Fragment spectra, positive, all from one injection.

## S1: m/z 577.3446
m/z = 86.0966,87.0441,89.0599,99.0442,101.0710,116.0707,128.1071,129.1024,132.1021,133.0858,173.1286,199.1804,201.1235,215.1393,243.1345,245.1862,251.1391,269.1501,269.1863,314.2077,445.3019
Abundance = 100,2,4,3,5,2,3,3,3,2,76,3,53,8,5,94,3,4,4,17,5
label = C5H12N+,-,-,-,C4H9N2O+,-,-,-,-,-,C8H17N2O2+,-,C9H17N2O3+,C10H19N2O3+,C11H19N2O4+,C12H25N2O3+,-,-,-,C15H28N3O4+,C21H41N4O6+ (loss of C5H8O4)
Likely formula C26H48N4O10 ([M+H]+, ion C26H49N4O10+). Estimated probability 0.94. Retention 5.3 min.

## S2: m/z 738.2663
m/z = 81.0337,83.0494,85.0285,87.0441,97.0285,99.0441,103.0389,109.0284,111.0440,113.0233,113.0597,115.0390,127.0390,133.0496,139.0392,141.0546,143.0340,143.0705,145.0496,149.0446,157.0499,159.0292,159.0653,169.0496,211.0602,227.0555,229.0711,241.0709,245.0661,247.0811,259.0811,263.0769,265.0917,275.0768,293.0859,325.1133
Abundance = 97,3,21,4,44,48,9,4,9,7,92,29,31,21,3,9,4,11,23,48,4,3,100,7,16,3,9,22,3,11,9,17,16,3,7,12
label = C5H5O+,-,C4H5O2+,-,C5H5O2+,C5H7O2+,C4H7O3+,C6H5O2+,C6H7O2+,C5H5O3+,C6H9O2+,C5H7O3+,C6H7O3+,C5H9O4+,-,C7H9O3+,C6H7O4+,C7H11O3+,C6H9O4+,C5H9O5+,C7H9O4+,-,C7H11O4+,C8H9O4+,C10H11O5+,-,C10H13O6+,C11H13O6+,-,C10H15O7+,C11H15O7+,C10H15O8+,C10H17O8+,-,C11H17O9+,C12H21O10+
Likely formula C27H44O22 ([M+NH4]+, ion C27H48NO22+). Estimated probability 0.81. Retention 1.1 min.

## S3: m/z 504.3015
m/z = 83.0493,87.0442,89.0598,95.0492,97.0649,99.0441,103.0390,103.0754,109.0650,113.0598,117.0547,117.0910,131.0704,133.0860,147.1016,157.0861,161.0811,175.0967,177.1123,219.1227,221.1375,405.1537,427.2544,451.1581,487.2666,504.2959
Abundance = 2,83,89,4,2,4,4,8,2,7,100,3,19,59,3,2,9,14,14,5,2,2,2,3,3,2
label = -,C4H7O2+,C4H9O2+,-,-,-,-,C5H11O2+,-,C6H9O2+,C5H9O3+,-,C6H11O3+,C6H13O3+,-,-,C7H13O4+,C8H15O4+,C8H17O4+,C10H19O5+,-,-,-,-,-,C21H46NO12+ precursor
Likely formula C21H42O12 ([M+NH4]+, ion C21H46NO12+). Class: Carboxylic acids and derivatives. Estimated probability 0.92. Retention 4.9 min.
Candidates for C21H42O12 [M+NH4]+, with the chance of each: O=C(O)CCOCCOCCOCCOCCOCCOCCOCCOCCOCCO (14%) | COC(=O)COCCOCCOCCOCCOCCOCCOCCOCCOCCO (7%) | something else (79%)

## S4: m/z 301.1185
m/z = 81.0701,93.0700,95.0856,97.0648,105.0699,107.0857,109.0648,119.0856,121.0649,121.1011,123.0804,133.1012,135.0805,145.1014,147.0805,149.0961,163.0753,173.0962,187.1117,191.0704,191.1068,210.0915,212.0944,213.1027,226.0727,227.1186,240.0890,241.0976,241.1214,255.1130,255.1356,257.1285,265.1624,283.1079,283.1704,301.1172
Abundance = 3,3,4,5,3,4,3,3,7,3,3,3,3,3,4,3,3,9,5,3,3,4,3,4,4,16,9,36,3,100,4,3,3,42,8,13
label = -,-,-,C6H9O+,-,C8H11+ (loss of C8H6N2O4),-,-,C8H9O+ (loss of C8H8N2O3),-,-,-,-,-,C10H11O+ (loss of C6H6N2O3),-,-,C12H13O+ (loss of C4H4N2O3),C13H15O+ (loss of C3H2N2O3),-,-,-,-,-,-,C14H15N2O+ (loss of C2H2O3),-,C14H13N2O2+ (loss of C2H4O2),-,C15H15N2O2+ (loss of CH2O2),-,-,-,C16H15N2O3+ (loss of H2O),-,C16H17N2O4+ precursor
Likely formula C16H16N2O4 ([M+H]+, ion C16H17N2O4+). Estimated probability 0.81. Retention 6.1 min.
Candidates for C16H16N2O4 [M+H]+, with the chance of each: C=CC1=C(C)C(=CC2=C(C)C(=CCC(=O)O)C(=O)N2)NC1=O (in silico) (5%) | C=CC1=C(C)C(=O)NC1=CC1=C(C)C(=CCC(=O)O)C(=O)N1 (in silico) (5%) | something else (90%)

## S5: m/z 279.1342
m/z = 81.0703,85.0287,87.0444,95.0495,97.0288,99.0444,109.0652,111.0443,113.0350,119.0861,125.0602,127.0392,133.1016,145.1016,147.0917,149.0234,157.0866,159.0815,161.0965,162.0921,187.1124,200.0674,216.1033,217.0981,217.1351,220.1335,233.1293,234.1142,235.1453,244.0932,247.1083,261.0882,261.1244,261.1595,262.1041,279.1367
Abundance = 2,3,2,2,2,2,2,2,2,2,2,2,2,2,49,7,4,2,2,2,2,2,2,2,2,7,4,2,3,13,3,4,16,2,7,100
No annotation. Retention 1.2 min.

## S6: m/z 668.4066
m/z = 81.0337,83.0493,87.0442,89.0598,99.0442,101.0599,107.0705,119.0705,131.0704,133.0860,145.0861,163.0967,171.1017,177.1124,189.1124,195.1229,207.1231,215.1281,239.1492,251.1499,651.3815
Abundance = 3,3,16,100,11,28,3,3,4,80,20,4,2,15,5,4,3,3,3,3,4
label = -,-,C4H7O2+,C4H9O2+,C5H7O2+,C5H9O2+,-,-,-,C6H13O3+,C7H13O3+,-,-,C8H17O4+,C9H17O4+,-,-,-,-,-,C28H59O16+ (loss of NH3)
Likely formula C28H58O16 ([M+NH4]+, ion C28H62NO16+). Estimated probability 0.96. Retention 4.2 min.

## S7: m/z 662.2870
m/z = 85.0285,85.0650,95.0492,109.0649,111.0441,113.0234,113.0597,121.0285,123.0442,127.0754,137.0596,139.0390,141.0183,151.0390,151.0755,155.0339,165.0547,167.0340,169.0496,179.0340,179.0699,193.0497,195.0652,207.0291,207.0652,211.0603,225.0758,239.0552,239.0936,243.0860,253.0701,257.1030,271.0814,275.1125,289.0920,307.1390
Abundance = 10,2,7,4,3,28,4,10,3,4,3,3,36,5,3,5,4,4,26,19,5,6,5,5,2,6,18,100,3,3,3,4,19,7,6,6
label = C4H5O2+,-,C6H7O+,-,-,C5H5O3+,-,C7H5O2+,-,C7H11O2+,-,-,C6H5O4+,C8H7O3+,-,C7H7O4+,C9H9O3+,C8H7O4+,C8H9O4+,C9H7O4+,C10H11O3+,C10H9O4+,C10H11O4+,C10H7O5+,-,C10H11O5+,C11H13O5+,C11H11O6+,-,-,-,-,C12H15O7+,C12H19O7+,C12H17O8+,C13H23O8+
Likely formula C26H44O18 ([M+NH4]+, ion C26H48NO18+). Estimated probability 0.96. Retention 3.4 min.

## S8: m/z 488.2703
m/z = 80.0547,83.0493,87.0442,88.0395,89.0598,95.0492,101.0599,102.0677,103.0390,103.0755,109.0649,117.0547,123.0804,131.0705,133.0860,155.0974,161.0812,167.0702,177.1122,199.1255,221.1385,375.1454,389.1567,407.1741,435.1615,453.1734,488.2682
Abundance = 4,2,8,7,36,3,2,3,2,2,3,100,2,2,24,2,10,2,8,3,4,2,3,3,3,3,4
label = -,-,C4H7O2+,-,C4H9O2+,-,-,-,-,-,-,C5H9O3+,-,-,C6H13O3+,-,C7H13O4+,-,C8H17O4+,-,-,-,-,-,-,-,C20H42NO12+ precursor
Likely formula C20H38O12 ([M+NH4]+, ion C20H42NO12+). Class: Carboxylic acids and derivatives. Estimated probability 0.93. Retention 5.6 min.
Candidates for C20H38O12 [M+NH4]+, with the chance of each: O=C(O)CCOCCOCCOCCOCCOCCOCCOCCOCCC(=O)O (30%) | COC(=O)COCCOCCOCCOCCOCCOCCOCCOCC(=O)OC (30%) | something else (40%)

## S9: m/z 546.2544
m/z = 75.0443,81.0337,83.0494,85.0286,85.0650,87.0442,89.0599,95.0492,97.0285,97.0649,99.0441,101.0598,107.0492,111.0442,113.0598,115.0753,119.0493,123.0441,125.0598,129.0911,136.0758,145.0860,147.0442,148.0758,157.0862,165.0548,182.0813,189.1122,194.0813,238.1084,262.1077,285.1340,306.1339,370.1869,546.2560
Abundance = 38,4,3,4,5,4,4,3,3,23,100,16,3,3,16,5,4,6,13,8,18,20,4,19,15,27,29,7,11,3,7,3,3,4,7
label = C3H7O2+,-,-,C4H5O2+,C5H9O+,-,-,-,-,C6H9O+,C5H7O2+,C5H9O2+,-,-,C6H9O2+,C6H11O2+,C8H7O+,C7H7O2+,C7H9O2+,C7H13O2+,C8H10NO+,C7H13O3+,-,C9H10NO+,C8H13O3+,C9H9O3+,C9H12NO3+,C9H17O4+,C10H12NO3+,-,C14H16NO4+,-,-,-,C25H40NO12+ precursor
Ion formula C25H40NO12+; adduct and structure open. Class: Carboxylic acids and derivatives. Estimated probability 0.99. Retention 3.4 min.

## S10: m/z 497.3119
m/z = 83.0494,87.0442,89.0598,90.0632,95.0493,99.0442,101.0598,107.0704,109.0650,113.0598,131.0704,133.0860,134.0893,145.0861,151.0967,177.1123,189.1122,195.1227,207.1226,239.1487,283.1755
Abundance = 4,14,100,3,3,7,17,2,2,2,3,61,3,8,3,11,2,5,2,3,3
label = -,C4H7O2+,-,-,-,C5H7O2+,C5H9O2+,-,-,-,-,-,-,C7H13O3+,-,-,-,-,-,-,-
Formula only (level 4): C28H46N2O3, [M+K]+. Retention 5.0 min.

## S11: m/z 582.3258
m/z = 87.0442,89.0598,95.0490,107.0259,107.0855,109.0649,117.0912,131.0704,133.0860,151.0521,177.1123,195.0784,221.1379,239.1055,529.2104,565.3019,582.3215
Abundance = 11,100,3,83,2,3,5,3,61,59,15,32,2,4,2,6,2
label = C4H7O2+,C4H9O2+,-,C4H8ClO+,-,-,C6H13O2+,-,C6H13O3+,C6H12ClO2+,C8H17O4+,C8H16ClO3+,-,C10H20ClO4+,-,-,C24H53ClNO12+ precursor
Likely formula C24H49ClO12 ([M+NH4]+, ion C24H53ClNO12+). Class: Organooxygen compounds. Estimated probability 0.95. Retention 5.8 min.
Candidates for C24H49ClO12 [M+NH4]+, with the chance of each: OCCOCCOCCOCCOCCOCCOCCOCCOCCOCCOCCOCCCl (47%) | something else (53%)

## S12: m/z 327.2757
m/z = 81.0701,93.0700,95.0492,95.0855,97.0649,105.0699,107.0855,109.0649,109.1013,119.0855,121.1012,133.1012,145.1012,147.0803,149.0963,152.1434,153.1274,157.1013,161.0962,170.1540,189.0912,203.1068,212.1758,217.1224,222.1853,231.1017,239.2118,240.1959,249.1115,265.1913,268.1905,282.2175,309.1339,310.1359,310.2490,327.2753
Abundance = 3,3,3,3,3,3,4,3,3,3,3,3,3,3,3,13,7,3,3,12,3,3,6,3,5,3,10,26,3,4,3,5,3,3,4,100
label = C6H9+,C7H9+,C6H7O+,C7H11+,C6H9O+,C8H9+,C8H11+,C7H9O+,C8H13+,C9H11+,C9H13+,C10H13+ (loss of C7H22N4O2),C11H13+ (loss of C6H22N4O2),C10H11O+ (loss of C7H24N4O),C10H13O+ (loss of C7H22N4O),C10H18N+ (loss of C7H17N3O2),C10H17O+ (loss of C7H18N4O),C12H13+ (loss of C5H22N4O2),C11H13O+ (loss of C6H22N4O),C10H20NO+ (loss of C7H15N3O),-,-,C11H22N3O+ (loss of C6H13NO),-,C14H24NO+ (loss of C3H11N3O),-,C14H27N2O+ (loss of C3H8N2O),C14H26NO2+ (loss of C3H9N3),-,-,-,C15H28N3O2+ (loss of C2H7N),-,-,C17H32N3O2+ (loss of NH3),C17H35N4O2+ precursor
Likely formula C17H34N4O2 ([M+H]+, ion C17H35N4O2+). Estimated probability 0.82. Retention 5.9 min.

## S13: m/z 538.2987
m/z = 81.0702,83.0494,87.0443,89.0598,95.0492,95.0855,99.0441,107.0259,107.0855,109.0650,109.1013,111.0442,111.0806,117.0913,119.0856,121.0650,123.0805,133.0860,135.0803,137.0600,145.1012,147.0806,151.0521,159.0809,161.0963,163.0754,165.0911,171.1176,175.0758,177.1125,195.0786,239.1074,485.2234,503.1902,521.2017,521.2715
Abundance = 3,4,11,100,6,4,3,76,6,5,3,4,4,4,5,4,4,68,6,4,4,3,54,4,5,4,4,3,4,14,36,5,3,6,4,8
label = -,-,C4H7O2+,C4H9O2+,C6H7O+,-,-,C4H8ClO+,C8H11+,C7H9O+,-,-,-,-,C9H11+,-,-,C6H13O3+,C9H11O+,C8H9O2+,-,-,C6H12ClO2+,-,C11H13O+,-,-,-,-,C8H17O4+,C8H16ClO3+,C16H15O2+,-,-,-,C22H46ClO11+ (loss of NH3)
Likely formula C22H45ClO11 ([M+NH4]+, ion C22H49ClNO11+). Class: Organooxygen compounds. Estimated probability 0.93. Retention 5.7 min.
Candidates for C22H45ClO11 [M+NH4]+, with the chance of each: OCCOCCOCCOCCOCCOCCOCCOCCOCCOCCOCCCl (46%) | something else (54%)

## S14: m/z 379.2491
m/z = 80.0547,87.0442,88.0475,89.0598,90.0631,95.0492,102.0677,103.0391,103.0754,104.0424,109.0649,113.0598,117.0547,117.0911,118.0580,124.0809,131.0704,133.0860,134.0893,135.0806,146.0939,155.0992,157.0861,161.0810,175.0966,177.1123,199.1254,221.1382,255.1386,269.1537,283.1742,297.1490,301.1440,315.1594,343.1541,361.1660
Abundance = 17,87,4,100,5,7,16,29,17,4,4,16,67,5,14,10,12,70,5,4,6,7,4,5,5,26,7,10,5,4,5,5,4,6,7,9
label = -,C4H7O2+,-,-,-,C6H7O+,-,C4H7O3+,C5H11O2+,-,-,C6H9O2+,C5H9O3+,C6H13O2+,-,-,C6H11O3+,-,-,-,-,-,C8H13O3+,C7H13O4+,C8H15O4+,-,-,-,-,-,-,-,-,-,-,-
Ion formula probably C22H35O5+. Estimated probability 0.70. Retention 5.7 min.

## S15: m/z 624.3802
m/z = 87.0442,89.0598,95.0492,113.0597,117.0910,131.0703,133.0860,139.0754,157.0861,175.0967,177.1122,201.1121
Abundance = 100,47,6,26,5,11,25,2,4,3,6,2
label = C4H7O2+,C4H9O2+,C6H7O+,C6H9O2+,C6H13O2+,C6H11O3+,C6H13O3+,-,C8H13O3+,-,C8H17O4+,-
Ion formula C26H58NO15+; adduct and structure open. This ion alone may not settle the call. Estimated probability 0.97. Retention 4.5 min.

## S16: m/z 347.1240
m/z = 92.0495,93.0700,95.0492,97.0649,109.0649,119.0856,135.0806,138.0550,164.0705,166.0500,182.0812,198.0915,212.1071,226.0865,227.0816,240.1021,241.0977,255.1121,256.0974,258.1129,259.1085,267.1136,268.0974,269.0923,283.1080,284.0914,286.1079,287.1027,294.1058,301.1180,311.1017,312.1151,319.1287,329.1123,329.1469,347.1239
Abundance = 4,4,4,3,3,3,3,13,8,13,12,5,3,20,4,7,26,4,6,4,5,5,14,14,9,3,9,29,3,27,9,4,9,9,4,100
label = C6H6N+,C7H9+,C6H7O+,C6H9O+,C7H9O+,C9H11+,C9H11O+,C7H8NO2+,C9H10NO2+ (loss of C8H9NO4),C8H8NO3+ (loss of C9H11NO3),C9H12NO3+ (loss of C8H7NO3),C13H12NO+ (loss of C4H7NO5),C14H14NO+ (loss of C3H5NO5),C14H12NO2+ (loss of C3H7NO4),C13H11N2O2+ (loss of C4H8O4),C15H14NO2+ (loss of C2H5NO4),C14H13N2O2+ (loss of C3H6O4),C15H15N2O2+ (loss of C2H4O4),C15H14NO3+ (loss of C2H5NO3),C15H16NO3+ (loss of C2H3NO3),C14H15N2O3+ (loss of C3H4O3),C16H15N2O2+ (loss of CH4O4),C16H14NO3+ (loss of CH5NO3),C15H13N2O3+ (loss of C2H6O3),C16H15N2O3+ (loss of CH2O2 + H2O),C16H14NO4+ (loss of CH5NO2),C16H16NO4+ (loss of CH3NO2),C15H15N2O4+ (loss of C2H4O2),-,C16H17N2O4+ (loss of CH2O2),-,-,C16H19N2O5+ (loss of CO),C17H17N2O5+ (loss of H2O),-,C17H19N2O6+ precursor
Likely formula C17H18N2O6 ([M+H]+, ion C17H19N2O6+). Estimated probability 0.76. Retention 4.2 min.

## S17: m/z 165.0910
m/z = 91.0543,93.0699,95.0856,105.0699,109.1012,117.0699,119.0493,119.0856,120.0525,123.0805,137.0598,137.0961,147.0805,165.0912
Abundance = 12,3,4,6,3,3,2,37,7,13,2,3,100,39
label = C7H7+ (loss of C3H6O2),-,-,C8H9+ (loss of C2H4O2),-,-,-,C9H11+ (loss of CH2O2),-,C8H11O+ (loss of C2H2O),-,-,C10H11O+ (loss of H2O),C10H13O2+ precursor
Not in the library, but it fragments like 1-acetyl-2,4-dimethoxybenzene (COc1ccc(C(C)=O)c(OC)c1) offset by -15.9949 = -O. So [M+H]+ of C10H12O2. Probably one oxygen fewer (a deoxy form); the site is not known. The scaffold is a hypothesis. Retention 5.9 min.

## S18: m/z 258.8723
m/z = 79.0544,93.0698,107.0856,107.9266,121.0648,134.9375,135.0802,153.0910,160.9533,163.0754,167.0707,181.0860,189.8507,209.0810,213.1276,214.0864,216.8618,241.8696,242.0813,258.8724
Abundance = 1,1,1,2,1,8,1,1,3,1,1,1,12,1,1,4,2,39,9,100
No annotation. Retention 5.1 min.

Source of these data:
Source given for the study: environmental samples
Acquired on: Q Exactive
Study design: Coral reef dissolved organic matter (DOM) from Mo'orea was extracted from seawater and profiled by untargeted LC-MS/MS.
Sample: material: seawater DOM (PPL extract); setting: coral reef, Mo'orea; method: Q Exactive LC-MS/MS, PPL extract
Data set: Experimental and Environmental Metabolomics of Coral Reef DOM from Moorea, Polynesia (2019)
